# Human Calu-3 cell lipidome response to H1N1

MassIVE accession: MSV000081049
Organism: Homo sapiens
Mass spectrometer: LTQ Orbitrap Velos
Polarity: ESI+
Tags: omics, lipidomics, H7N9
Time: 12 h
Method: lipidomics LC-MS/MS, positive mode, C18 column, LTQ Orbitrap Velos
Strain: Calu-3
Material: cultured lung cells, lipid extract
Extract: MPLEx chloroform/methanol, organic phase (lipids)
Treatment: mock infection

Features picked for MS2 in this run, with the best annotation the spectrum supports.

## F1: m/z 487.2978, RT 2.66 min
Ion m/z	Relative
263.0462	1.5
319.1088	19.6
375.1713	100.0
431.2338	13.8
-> Likely formula C29H43O4P ([M+H]+, ion C29H44O4P+). (p = 0.94).
Ranked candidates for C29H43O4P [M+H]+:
  CC(C)(C)c1cc2c(c(C(C)(C)C)c1)OP(=O)(O)Oc1c(cc(C(C)(C)C)cc1C(C)(C)C)C2, p=0.33
  CC(C)(C)c1ccc2c(C(C)(C)C)c1Cc1c(C(C)(C)C)ccc(c1C(C)(C)C)OP(=O)(O)O2, p=0.04
  COP1(=O)Oc2c(cc(C(C)(C)C)cc2C(C)(C)C)-c2cc(C(C)(C)C)cc(C(C)(C)C)c2O1, p=0.04
  CC(C)(C)c1cc2c(c(C(C)(C)C)c1)Cc1c(cc(C(C)(C)C)cc1C(C)(C)C)OP(=O)(O)O2, p=0.04
  not listed, p=0.55
Assigned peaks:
  m/z 319.1088 C17H20O4P+
  m/z 375.1713 C21H28O4P+
  m/z 431.2338 C25H36O4P+ loss of C4H8

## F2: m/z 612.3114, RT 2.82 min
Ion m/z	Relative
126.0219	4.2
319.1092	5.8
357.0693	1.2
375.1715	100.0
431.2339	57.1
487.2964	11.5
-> No confident match or formula.

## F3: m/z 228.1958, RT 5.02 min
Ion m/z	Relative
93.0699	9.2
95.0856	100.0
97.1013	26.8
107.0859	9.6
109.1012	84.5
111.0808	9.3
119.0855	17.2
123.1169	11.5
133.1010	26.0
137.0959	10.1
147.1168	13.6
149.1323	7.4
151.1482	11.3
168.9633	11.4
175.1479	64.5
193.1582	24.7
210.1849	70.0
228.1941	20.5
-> Ion formula C13H26NO2+; adduct and structure open. (p = 1.00).
Assigned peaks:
  m/z 93.0699 C7H9+
  m/z 95.0856 C7H11+
  m/z 97.1013 C7H13+
  m/z 107.0859 C8H11+
  m/z 109.1012 C8H13+
  m/z 111.0808 C7H11O+
  m/z 119.0855 C9H11+
  m/z 123.1169 C9H15+
  m/z 133.1010 C10H13+ loss of C3H13NO2
  m/z 147.1168 C11H15+ loss of C2H11NO2
  m/z 149.1323 C11H17+ loss of C2H9NO2
  m/z 151.1482 C11H19+ loss of C2H7NO2
  m/z 175.1479 C13H19+ loss of 2 H2O + NH3
  m/z 193.1582 C13H21O+ loss of H2O + NH3
  m/z 210.1849 C13H24NO+ loss of H2O
  m/z 228.1941 C13H26NO2+ precursor

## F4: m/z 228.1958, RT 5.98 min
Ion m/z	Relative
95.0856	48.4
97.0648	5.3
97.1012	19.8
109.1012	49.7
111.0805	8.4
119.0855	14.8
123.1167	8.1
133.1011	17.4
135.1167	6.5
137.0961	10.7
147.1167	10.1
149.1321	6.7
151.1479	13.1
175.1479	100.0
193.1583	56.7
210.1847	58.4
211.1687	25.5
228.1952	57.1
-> Ion formula C13H26NO2+; adduct and structure open. (p = 1.00).
Assigned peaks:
  m/z 95.0856 C7H11+
  m/z 97.0648 C6H9O+
  m/z 97.1012 C7H13+
  m/z 109.1012 C8H13+
  m/z 111.0805 C7H11O+
  m/z 119.0855 C9H11+
  m/z 123.1167 C9H15+
  m/z 133.1011 C10H13+ loss of C3H13NO2
  m/z 135.1167 C10H15+ loss of C3H11NO2
  m/z 147.1167 C11H15+ loss of C2H11NO2
  m/z 149.1321 C11H17+ loss of C2H9NO2
  m/z 151.1479 C11H19+ loss of C2H7NO2
  m/z 175.1479 C13H19+ loss of 2 H2O + NH3
  m/z 193.1583 C13H21O+ loss of H2O + NH3
  m/z 210.1847 C13H24NO+ loss of H2O
  m/z 211.1687 C13H23O2+ loss of NH3
  m/z 228.1952 C13H26NO2+ precursor

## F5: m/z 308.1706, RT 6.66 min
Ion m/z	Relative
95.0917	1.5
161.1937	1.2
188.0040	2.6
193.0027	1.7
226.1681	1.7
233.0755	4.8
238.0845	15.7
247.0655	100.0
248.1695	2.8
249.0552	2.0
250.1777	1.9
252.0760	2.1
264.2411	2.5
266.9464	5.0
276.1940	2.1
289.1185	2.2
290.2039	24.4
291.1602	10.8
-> No confident match or formula.

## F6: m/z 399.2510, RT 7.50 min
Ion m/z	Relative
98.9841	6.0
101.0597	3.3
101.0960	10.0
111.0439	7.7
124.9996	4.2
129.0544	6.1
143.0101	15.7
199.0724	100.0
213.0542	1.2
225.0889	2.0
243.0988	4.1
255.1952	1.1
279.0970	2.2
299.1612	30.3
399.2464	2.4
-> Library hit: Tri(butoxyethyl)phosphate; C18H39O7P; [M+H]+; C(COCCCC)OP(=O)(OCCOCCCC)OCCOCCCC.
Assigned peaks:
  m/z 98.9841 H4O4P+
  m/z 101.0960 C6H13O+ (*CCOCCCC)
  m/z 124.9996 C2H6O4P+
  m/z 143.0101 C2H8O5P+
  m/z 199.0724 C6H16O5P+
  m/z 225.0889 C8H18O5P+
  m/z 243.0988 C8H20O6P+
  m/z 299.1612 C12H28O6P+ (*OP(=O)(OCCOCCCC)OCCOCCCC)
  m/z 399.2464 C18H40O7P+ precursor

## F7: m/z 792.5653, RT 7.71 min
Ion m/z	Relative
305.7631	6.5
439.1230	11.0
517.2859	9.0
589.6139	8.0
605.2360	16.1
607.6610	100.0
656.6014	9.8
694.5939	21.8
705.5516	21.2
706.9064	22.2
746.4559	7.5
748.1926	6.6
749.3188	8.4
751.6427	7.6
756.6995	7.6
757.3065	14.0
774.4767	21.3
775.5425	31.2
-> Unknown.

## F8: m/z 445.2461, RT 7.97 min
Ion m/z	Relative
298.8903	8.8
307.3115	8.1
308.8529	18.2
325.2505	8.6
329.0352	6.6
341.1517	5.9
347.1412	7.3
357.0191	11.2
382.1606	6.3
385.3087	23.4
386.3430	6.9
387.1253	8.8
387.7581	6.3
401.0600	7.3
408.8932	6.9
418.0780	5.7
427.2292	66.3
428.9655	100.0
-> Not annotated.

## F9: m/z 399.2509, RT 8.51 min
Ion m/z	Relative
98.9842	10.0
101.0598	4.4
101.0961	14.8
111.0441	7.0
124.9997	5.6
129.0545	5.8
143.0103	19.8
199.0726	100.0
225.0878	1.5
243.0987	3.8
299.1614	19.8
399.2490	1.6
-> Level 3: C18H39O7P | [M+H]+ | Tri(butoxyethyl)phosphate or isomer | CCCCOCCOP(=O)(OCCOCCCC)OCCOCCCC.
Assigned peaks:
  m/z 98.9842 H4O4P+
  m/z 101.0961 C6H13O+
  m/z 124.9997 C2H6O4P+
  m/z 143.0103 C2H8O5P+
  m/z 199.0726 C6H16O5P+
  m/z 225.0878 C8H18O5P+
  m/z 243.0987 C8H20O6P+
  m/z 299.1614 C12H28O6P+
  m/z 399.2490 C18H40O7P+ precursor

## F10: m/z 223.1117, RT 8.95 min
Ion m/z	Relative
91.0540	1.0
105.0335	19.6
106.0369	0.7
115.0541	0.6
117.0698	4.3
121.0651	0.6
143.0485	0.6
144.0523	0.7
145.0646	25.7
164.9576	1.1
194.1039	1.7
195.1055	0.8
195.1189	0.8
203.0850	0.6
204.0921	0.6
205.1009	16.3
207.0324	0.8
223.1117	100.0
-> Likely formula C16H14O ([M+H]+, ion C16H15O+). (p = 0.92).
Ranked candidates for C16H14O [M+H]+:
  Dypnone, CC(=CC(=O)c1ccccc1)c1ccccc1, p=0.27
  2-methyl-1,3-diphenylprop-2-en-1-one, CC(=Cc1ccccc1)C(=O)c1ccccc1, p=0.04
  not listed, p=0.69
Assigned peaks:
  m/z 105.0335 C7H5O+
  m/z 117.0698 C9H9+
  m/z 145.0646 C10H9O+ loss of C6H6
  m/z 205.1009 C16H13+ loss of H2O
  m/z 223.1117 C16H15O+ precursor

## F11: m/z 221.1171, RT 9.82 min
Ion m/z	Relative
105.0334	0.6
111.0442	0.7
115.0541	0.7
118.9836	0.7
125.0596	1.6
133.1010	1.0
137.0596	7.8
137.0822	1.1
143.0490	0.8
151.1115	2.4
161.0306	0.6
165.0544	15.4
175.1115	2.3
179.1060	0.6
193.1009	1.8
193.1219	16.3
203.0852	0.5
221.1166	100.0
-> Ion formula C13H17O3+; adduct and structure open. (p = 1.00).
Assigned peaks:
  m/z 111.0442 C6H7O2+
  m/z 115.0541 C9H7+
  m/z 125.0596 C7H9O2+ loss of C6H8O
  m/z 133.1010 C10H13+ loss of C3H4O3
  m/z 137.0596 C8H9O2+ loss of C5H8O
  m/z 143.0490 C10H7O+ loss of C3H10O2
  m/z 151.1115 C10H15O+ loss of C3H2O2
  m/z 165.0544 C9H9O3+ loss of C4H8
  m/z 175.1115 C12H15O+ loss of CH2O2
  m/z 193.1219 C12H17O2+ loss of CO
  m/z 221.1166 C13H17O3+ precursor

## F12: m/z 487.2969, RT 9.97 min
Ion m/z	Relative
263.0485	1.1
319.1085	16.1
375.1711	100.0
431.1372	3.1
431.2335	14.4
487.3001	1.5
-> Likely formula C29H43O4P ([M+H]+, ion C29H44O4P+). (p = 0.93).
Ranked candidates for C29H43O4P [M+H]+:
  CC(C)(C)c1cc2c(c(C(C)(C)C)c1)OP(=O)(O)Oc1c(cc(C(C)(C)C)cc1C(C)(C)C)C2, p=0.33
  CC(C)(C)c1ccc2c(C(C)(C)C)c1Cc1c(C(C)(C)C)ccc(c1C(C)(C)C)OP(=O)(O)O2, p=0.04
  COP1(=O)Oc2c(cc(C(C)(C)C)cc2C(C)(C)C)-c2cc(C(C)(C)C)cc(C(C)(C)C)c2O1, p=0.04
  CC(C)(C)c1cc2c(c(C(C)(C)C)c1)Cc1c(cc(C(C)(C)C)cc1C(C)(C)C)OP(=O)(O)O2, p=0.04
  not listed, p=0.55
Assigned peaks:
  m/z 319.1085 C17H20O4P+
  m/z 375.1711 C21H28O4P+
  m/z 431.2335 C25H36O4P+ loss of C4H8
  m/z 487.3001 C29H44O4P+ precursor

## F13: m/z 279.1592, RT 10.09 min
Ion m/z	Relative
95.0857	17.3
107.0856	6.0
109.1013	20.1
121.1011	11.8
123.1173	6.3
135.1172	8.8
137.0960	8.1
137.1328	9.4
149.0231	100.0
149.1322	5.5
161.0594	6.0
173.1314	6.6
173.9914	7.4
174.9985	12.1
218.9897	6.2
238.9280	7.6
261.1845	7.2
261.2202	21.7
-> Likely formula C16H22O4 ([M+H]+, ion C16H23O4+). (p = 0.93).
Ranked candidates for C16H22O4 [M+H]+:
  Dibutyl phthalate, CCCCOC(=O)c1ccccc1C(=O)OCCCC, p=0.30
  Diisobutyl phthalate, CC(C)COC(=O)c1ccccc1C(=O)OCC(C)C, p=0.05
  Octyl hydrogen phthalate, CCCCCCCCOC(=O)c1ccccc1C(=O)O, p=0.03
  not listed, p=0.62
Assigned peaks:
  m/z 95.0857 C7H11+
  m/z 107.0856 C8H11+
  m/z 109.1013 C8H13+
  m/z 121.1011 C9H13+
  m/z 123.1173 C9H15+
  m/z 135.1172 C10H15+
  m/z 137.0960 C9H13O+
  m/z 137.1328 C10H17+
  m/z 149.0231 C8H5O3+
  m/z 149.1322 C11H17+
  m/z 161.0594 C10H9O2+
  m/z 173.1314 C13H17+

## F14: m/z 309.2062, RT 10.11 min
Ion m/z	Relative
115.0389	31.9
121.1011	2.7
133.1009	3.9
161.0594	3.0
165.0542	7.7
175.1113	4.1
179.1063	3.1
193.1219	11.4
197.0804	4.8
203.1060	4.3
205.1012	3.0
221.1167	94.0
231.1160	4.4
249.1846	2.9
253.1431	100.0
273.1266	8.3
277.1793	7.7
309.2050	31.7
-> Likely formula C18H28O4 ([M+H]+, ion C18H29O4+). (p = 0.94).
Assigned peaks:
  m/z 115.0389 C5H7O3+
  m/z 165.0542 C9H9O3+
  m/z 175.1113 C12H15O+
  m/z 193.1219 C12H17O2+
  m/z 197.0804 C10H13O4+
  m/z 221.1167 C13H17O3+ loss of C5H12O
  m/z 253.1431 C14H21O4+ loss of C4H8
  m/z 277.1793 C17H25O3+ loss of CH4O
  m/z 309.2050 C18H29O4+ precursor

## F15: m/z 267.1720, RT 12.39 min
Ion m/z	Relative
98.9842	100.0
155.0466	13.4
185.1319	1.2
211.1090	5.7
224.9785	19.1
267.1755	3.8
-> [M+H]+ of C12H27O4P: Tributyl phosphate, CCCCOP(=O)(OCCCC)OCCCC. (p = 0.90).
Ranked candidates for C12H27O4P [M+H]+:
  Tributyl phosphate, CCCCOP(=O)(OCCCC)OCCCC, p=0.90
  not listed, p=0.10
Assigned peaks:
  m/z 98.9842 H4O4P+
  m/z 155.0466 C4H12O4P+
  m/z 211.1090 C8H20O4P+ (*OP(=O)(OCCCC)OCCCC)

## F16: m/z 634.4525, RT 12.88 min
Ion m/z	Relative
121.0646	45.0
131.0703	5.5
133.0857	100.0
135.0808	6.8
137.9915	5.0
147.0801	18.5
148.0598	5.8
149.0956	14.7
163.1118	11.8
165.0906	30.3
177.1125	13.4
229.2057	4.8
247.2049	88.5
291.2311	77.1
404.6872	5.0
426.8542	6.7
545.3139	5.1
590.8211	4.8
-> Nonoxynol-9, CCCCCCCCCc1ccc(OCCOCCOCCOCCOCCOCCOCCOCCOCCO)cc1 or a close isomer (C33H60O10, [M+NH4]+). (p = 0.97).
Ranked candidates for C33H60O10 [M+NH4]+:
  Nonoxynol-9, CCCCCCCCCc1ccc(OCCOCCOCCOCCOCCOCCOCCOCCOCCO)cc1, p=0.32
  CCC(C)CC(C)(CC)c1ccc(OCCOCCOCCOCCOCCOCCOCCOCCOCCO)cc1, p=0.06
  CCC(C)CCC(CC)c1ccc(OCCOCCOCCOCCOCCOCCOCCOCCOCCO)cc1, p=0.05
  CCCCCCC(C)(C)c1ccc(OCCOCCOCCOCCOCCOCCOCCOCCOCCO)cc1, p=0.04
  not listed, p=0.53
Assigned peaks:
  m/z 121.0646 C8H9O+
  m/z 131.0703 C6H11O3+
  m/z 133.0857 C6H13O3+
  m/z 135.0808 C9H11O+
  m/z 147.0801 C10H11O+
  m/z 149.0956 C10H13O+
  m/z 163.1118 C11H15O+
  m/z 165.0906 C10H13O2+
  m/z 177.1125 C8H17O4+
  m/z 247.2049 C17H27O+
  m/z 291.2311 C19H31O2+

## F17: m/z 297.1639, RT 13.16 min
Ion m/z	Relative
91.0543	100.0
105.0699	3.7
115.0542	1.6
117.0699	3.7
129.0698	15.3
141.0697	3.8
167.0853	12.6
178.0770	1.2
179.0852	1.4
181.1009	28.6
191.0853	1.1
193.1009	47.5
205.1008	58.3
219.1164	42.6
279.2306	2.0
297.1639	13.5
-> Ion formula C23H21+; adduct and structure open. (p = 0.94).
Assigned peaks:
  m/z 91.0543 C7H7+
  m/z 129.0698 C10H9+
  m/z 167.0853 C13H11+
  m/z 181.1009 C14H13+
  m/z 193.1009 C15H13+
  m/z 205.1008 C16H13+ loss of C7H8
  m/z 219.1164 C17H15+ loss of C6H6
  m/z 297.1639 C23H21+ precursor

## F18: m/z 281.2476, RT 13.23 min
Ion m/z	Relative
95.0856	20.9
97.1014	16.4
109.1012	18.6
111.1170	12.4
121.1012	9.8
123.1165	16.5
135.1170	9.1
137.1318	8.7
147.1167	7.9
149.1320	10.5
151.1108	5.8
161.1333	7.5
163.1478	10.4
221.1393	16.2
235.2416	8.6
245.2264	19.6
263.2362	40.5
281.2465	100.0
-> Ion formula C18H33O2+; adduct and structure open. (p = 1.00).
Assigned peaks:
  m/z 95.0856 C7H11+
  m/z 97.1014 C7H13+
  m/z 109.1012 C8H13+
  m/z 111.1170 C8H15+
  m/z 121.1012 C9H13+
  m/z 123.1165 C9H15+
  m/z 135.1170 C10H15+
  m/z 137.1318 C10H17+
  m/z 147.1167 C11H15+
  m/z 149.1320 C11H17+
  m/z 151.1108 C10H15O+
  m/z 163.1478 C12H19+
  m/z 235.2416 C17H31+ loss of CH2O2
  m/z 245.2264 C18H29+ loss of 2 H2O
  m/z 263.2362 C18H31O+ loss of H2O
  m/z 281.2465 C18H33O2+ precursor

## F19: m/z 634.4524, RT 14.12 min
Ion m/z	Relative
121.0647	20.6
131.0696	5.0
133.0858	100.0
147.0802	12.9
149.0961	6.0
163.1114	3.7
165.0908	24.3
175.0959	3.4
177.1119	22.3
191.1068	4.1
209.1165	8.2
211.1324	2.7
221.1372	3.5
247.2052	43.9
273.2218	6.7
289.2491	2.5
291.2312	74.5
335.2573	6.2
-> Nonoxynol-9, CCCCCCCCCc1ccc(OCCOCCOCCOCCOCCOCCOCCOCCOCCO)cc1 or a close isomer (C33H60O10, [M+NH4]+). (p = 1.00).
Ranked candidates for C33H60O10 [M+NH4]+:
  Nonoxynol-9, CCCCCCCCCc1ccc(OCCOCCOCCOCCOCCOCCOCCOCCOCCO)cc1, p=0.34
  CCC(C)CC(C)(CC)c1ccc(OCCOCCOCCOCCOCCOCCOCCOCCOCCO)cc1, p=0.06
  CCC(C)CCC(CC)c1ccc(OCCOCCOCCOCCOCCOCCOCCOCCOCCO)cc1, p=0.05
  CCCCCCC(C)(C)c1ccc(OCCOCCOCCOCCOCCOCCOCCOCCOCCO)cc1, p=0.04
  not listed, p=0.51
Assigned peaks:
  m/z 121.0647 C8H9O+
  m/z 131.0696 C6H11O3+
  m/z 133.0858 C6H13O3+
  m/z 147.0802 C10H11O+
  m/z 149.0961 C10H13O+
  m/z 165.0908 C10H13O2+
  m/z 177.1119 C8H17O4+
  m/z 191.1068 C12H15O2+
  m/z 209.1165 C12H17O3+
  m/z 247.2052 C17H27O+
  m/z 273.2218 C19H29O+
  m/z 291.2312 C19H31O2+
  m/z 335.2573 C21H35O3+

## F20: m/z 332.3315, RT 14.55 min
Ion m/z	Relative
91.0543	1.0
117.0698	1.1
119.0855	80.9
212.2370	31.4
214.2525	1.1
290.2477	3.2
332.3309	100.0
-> Ion formula C23H42N+; adduct and structure open. (p = 1.00).
Assigned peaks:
  m/z 119.0855 C9H11+
  m/z 212.2370 C14H30N+
  m/z 332.3309 C23H42N+ precursor

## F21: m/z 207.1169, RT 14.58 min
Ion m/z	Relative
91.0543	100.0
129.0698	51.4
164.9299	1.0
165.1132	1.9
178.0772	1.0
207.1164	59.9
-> Ion formula C16H15+; adduct and structure open. (p = 0.99).
Assigned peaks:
  m/z 91.0543 C7H7+
  m/z 129.0698 C10H9+ loss of C6H6
  m/z 207.1164 C16H15+ precursor

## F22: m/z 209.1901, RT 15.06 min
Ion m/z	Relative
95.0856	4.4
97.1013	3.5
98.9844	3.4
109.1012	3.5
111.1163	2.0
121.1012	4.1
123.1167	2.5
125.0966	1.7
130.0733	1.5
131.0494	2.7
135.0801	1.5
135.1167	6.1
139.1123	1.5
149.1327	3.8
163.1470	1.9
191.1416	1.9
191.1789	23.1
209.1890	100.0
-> Ion formula C14H25O+; adduct and structure open. (p = 1.00).
Assigned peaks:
  m/z 95.0856 C7H11+
  m/z 97.1013 C7H13+
  m/z 109.1012 C8H13+
  m/z 111.1163 C8H15+ loss of C6H10O
  m/z 121.1012 C9H13+ loss of C5H12O
  m/z 123.1167 C9H15+ loss of C5H10O
  m/z 125.0966 C8H13O+ loss of C6H12
  m/z 135.1167 C10H15+ loss of C4H10O
  m/z 139.1123 C9H15O+ loss of C5H10
  m/z 149.1327 C11H17+ loss of C3H8O
  m/z 191.1789 C14H23+ loss of H2O
  m/z 209.1890 C14H25O+ precursor

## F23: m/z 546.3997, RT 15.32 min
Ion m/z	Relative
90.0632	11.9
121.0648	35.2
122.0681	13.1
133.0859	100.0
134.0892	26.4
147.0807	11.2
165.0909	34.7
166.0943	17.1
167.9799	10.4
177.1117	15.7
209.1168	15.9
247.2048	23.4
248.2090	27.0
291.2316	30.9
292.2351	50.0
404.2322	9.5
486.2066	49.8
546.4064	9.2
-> Likely formula C29H52O8 ([M+NH4]+, ion C29H56NO8+). (p = 0.93).
Ranked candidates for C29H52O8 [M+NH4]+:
  CCCCCCCCCc1ccc(OCCOCCOCCOCCOCCOCCOCCO)cc1, p=0.35
  CCCCCCC(C)(C)c1ccc(OCCOCCOCCOCCOCCOCCOCCO)cc1, p=0.15
  not listed, p=0.50
Assigned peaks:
  m/z 121.0648 C8H9O+
  m/z 147.0807 C10H11O+
  m/z 165.0909 C10H13O2+
  m/z 209.1168 C12H17O3+
  m/z 247.2048 C17H27O+
  m/z 291.2316 C19H31O2+

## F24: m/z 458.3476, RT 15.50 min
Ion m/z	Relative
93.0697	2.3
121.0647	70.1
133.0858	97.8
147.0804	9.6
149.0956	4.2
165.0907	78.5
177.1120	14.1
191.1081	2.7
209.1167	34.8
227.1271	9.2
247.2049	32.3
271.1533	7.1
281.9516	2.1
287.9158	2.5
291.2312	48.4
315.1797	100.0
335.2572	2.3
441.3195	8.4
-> Likely formula C25H44O6 ([M+NH4]+, ion C25H48NO6+). (p = 1.00).
Ranked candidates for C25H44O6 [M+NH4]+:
  CCCCCCC(C)(C)c1ccc(OCCOCCOCCOCCOCCO)cc1, p=0.43
  CCCCCCCCCc1ccc(OCCOCCOCCOCCOCCO)cc1, p=0.11
  CCCCCC(C)(CC)c1ccc(OCCOCCOCCOCCOCCO)cc1, p=0.04
  CCC(C)CCC(CC)c1ccc(OCCOCCOCCOCCOCCO)cc1, p=0.04
  not listed, p=0.38
Assigned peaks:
  m/z 121.0647 C8H9O+
  m/z 147.0804 C10H11O+
  m/z 149.0956 C10H13O+
  m/z 165.0907 C10H13O2+
  m/z 209.1167 C12H17O3+
  m/z 227.1271 C12H19O4+
  m/z 247.2049 C17H27O+
  m/z 271.1533 C14H23O5+
  m/z 315.1797 C16H27O6+
  m/z 441.3195 C25H45O6+ loss of NH3

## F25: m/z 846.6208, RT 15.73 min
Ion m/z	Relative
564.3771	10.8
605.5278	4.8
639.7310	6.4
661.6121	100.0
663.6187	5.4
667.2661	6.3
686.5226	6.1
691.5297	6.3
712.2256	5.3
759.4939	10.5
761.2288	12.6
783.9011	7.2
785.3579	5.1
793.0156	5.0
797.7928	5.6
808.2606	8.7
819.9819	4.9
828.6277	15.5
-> [M+H]+ of PS 40:1, C46H88NO10P (rule-based lipid annotation).
Assigned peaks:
  m/z 605.5278 C35H74O5P+
  m/z 661.6121 C43H81O4+
  m/z 691.5297 C38H76O8P+

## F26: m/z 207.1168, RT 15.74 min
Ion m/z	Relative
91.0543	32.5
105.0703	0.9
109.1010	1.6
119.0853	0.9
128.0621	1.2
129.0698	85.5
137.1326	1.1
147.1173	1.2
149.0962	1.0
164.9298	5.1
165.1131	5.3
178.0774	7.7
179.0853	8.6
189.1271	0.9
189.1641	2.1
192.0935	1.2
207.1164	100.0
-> Ion formula C16H15+; adduct and structure open. (p = 1.00).
Assigned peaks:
  m/z 91.0543 C7H7+
  m/z 129.0698 C10H9+ loss of C6H6
  m/z 179.0853 C14H11+ loss of C2H4
  m/z 207.1164 C16H15+ precursor

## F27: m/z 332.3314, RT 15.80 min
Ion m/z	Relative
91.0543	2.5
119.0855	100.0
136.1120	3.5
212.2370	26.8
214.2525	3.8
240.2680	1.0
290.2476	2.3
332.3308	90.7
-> Ion formula C23H42N+; adduct and structure open. (p = 1.00).
Assigned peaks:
  m/z 119.0855 C9H11+
  m/z 212.2370 C14H30N+
  m/z 332.3308 C23H42N+ precursor

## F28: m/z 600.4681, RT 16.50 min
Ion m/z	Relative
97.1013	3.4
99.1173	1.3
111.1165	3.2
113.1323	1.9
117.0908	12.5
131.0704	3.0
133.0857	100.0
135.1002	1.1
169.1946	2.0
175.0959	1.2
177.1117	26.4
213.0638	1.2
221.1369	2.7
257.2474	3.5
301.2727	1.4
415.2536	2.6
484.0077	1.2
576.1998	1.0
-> Polidocanol, CCCCCCCCCCCCOCCOCCOCCOCCOCCOCCOCCOCCOCCO or a close isomer (C30H62O10, [M+NH4]+). (p = 0.91).
Ranked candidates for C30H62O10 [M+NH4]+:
  Polidocanol, CCCCCCCCCCCCOCCOCCOCCOCCOCCOCCOCCOCCOCCO, p=0.91
  not listed, p=0.09
Assigned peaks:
  m/z 117.0908 C6H13O2+
  m/z 133.0857 C6H13O3+
  m/z 177.1117 C8H17O4+

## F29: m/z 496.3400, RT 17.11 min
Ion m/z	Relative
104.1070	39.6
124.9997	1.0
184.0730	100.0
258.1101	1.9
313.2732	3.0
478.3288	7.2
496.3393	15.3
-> Lipid: LPC 16:0 (C24H50NO7P, [M+H]+).
Assigned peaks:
  m/z 104.1070 C5H14NO+
  m/z 184.0730 C5H15NO4P+
  m/z 478.3288 C24H49NO6P+ loss of H2O
  m/z 496.3393 C24H51NO7P+ precursor
